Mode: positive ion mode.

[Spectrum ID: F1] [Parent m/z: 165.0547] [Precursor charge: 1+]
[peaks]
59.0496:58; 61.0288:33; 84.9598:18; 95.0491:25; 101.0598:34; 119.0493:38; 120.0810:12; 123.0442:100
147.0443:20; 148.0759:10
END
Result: Precursor ion composition C9H9O3+; no structure assigned. tR 21 s.
Fragment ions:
  m/z 61.0288 C2H5O2+ (loss of C7H4O)
  m/z 95.0491 C6H7O+ (loss of C3H2O2)
  m/z 119.0493 C8H7O+ (loss of CH2O2)
  m/z 123.0442 C7H7O2+ (loss of C2H2O)
  m/z 147.0443 C9H7O2+ (loss of H2O)

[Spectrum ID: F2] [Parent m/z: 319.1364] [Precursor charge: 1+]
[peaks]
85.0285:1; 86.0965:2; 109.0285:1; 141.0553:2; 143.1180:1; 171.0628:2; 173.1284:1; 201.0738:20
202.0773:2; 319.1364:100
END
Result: Likely formula C12H24O8 ([M+Na]+, ion C12H24NaO8+). tR 30 s.
Fragment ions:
  m/z 85.0285 C4H5O2+
  m/z 109.0285 C6H5O2+
  m/z 141.0553 C7H9O3+ (loss of C5H15NaO5)
  m/z 171.0628 C6H12NaO4+ (loss of C6H12O4)
  m/z 201.0738 C7H14NaO5+ (loss of C5H10O3)
  m/z 319.1364 precursor

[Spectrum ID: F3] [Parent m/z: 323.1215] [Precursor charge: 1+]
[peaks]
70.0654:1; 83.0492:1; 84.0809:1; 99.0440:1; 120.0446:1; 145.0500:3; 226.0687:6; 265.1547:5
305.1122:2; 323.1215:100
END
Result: The ion is C13H20N2NaO6+. This ion alone may not settle the call. tR 30 s.
Fragment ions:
  m/z 70.0654 C4H8N+
  m/z 83.0492 C5H7O+
  m/z 84.0809 C5H10N+
  m/z 99.0440 C5H7O2+
  m/z 120.0446 C7H6NO+
  m/z 145.0500 C6H9O4+ (loss of C7H11N2NaO2)
  m/z 226.0687 C8H13NNaO5+ (loss of C5H7NO)
  m/z 305.1122 C13H18N2NaO5+ (loss of H2O)
  m/z 323.1215 precursor

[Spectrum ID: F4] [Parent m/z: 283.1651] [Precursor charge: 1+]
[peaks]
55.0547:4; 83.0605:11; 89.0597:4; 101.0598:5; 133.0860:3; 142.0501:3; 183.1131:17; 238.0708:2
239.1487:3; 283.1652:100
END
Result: Tentative composition C14H23N2O4+. This ion alone may not settle the call. tR 60 s.
Fragment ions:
  m/z 55.0547 C4H7+
  m/z 83.0605 C4H7N2+
  m/z 101.0598 C5H9O2+ (loss of C9H14N2O2)
  m/z 142.0501 C6H8NO3+ (loss of C8H15NO)
  m/z 183.1131 C9H15N2O2+ (loss of C5H8O2)
  m/z 283.1652 precursor

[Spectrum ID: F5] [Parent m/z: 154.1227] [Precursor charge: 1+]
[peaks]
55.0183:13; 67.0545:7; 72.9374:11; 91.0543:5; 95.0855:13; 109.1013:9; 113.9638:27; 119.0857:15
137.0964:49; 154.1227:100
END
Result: The ion is C9H16NO+. tR 63 s.
Fragment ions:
  m/z 55.0183 C3H3O+ (loss of C6H13N)
  m/z 67.0545 C5H7+ (loss of C4H9NO)
  m/z 91.0543 C7H7+ (loss of C2H9NO)
  m/z 95.0855 C7H11+ (loss of C2H5NO)
  m/z 109.1013 C8H13+ (loss of CH3NO)
  m/z 119.0857 C9H11+ (loss of H2O + NH3)
  m/z 137.0964 C9H13O+ (loss of NH3)
  m/z 154.1227 precursor

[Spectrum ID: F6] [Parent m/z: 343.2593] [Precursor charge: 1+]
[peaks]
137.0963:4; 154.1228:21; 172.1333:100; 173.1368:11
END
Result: The ion is C18H35N2O4+. Likely class: Carboxylic acids and derivatives. tR 66 s.
Fragment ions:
  m/z 137.0963 C9H13O+
  m/z 154.1228 C9H16NO+ (loss of C9H19NO3)
  m/z 172.1333 C9H18NO2+ (loss of C9H17NO2)

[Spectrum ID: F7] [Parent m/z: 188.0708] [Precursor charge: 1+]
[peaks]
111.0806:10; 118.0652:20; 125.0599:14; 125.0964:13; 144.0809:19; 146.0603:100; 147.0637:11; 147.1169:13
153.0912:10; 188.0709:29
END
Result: The ion is C11H10NO2+. tR 70 s.
Fragment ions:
  m/z 118.0652 C8H8N+ (loss of C3H2O2)
  m/z 144.0809 C10H10N+ (loss of CO2)
  m/z 146.0603 C9H8NO+ (loss of C2H2O)
  m/z 188.0709 precursor

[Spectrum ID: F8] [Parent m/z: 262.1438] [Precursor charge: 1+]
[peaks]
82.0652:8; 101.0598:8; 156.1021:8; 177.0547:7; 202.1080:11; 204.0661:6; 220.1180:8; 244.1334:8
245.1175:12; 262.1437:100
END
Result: Likely formula C15H19NO3 ([M+H]+, ion C15H20NO3+). tR 87 s.
Fragment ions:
  m/z 82.0652 C5H8N+ (loss of C10H12O3)
  m/z 101.0598 C5H9O2+ (loss of C10H11NO)
  m/z 156.1021 C8H14NO2+ (loss of C7H6O)
  m/z 177.0547 C10H9O3+ (loss of C5H11N)
  m/z 204.0661 C11H10NO3+ (loss of C4H10)
  m/z 244.1334 C15H18NO2+ (loss of H2O)
  m/z 245.1175 C15H17O3+ (loss of NH3)
  m/z 262.1437 precursor

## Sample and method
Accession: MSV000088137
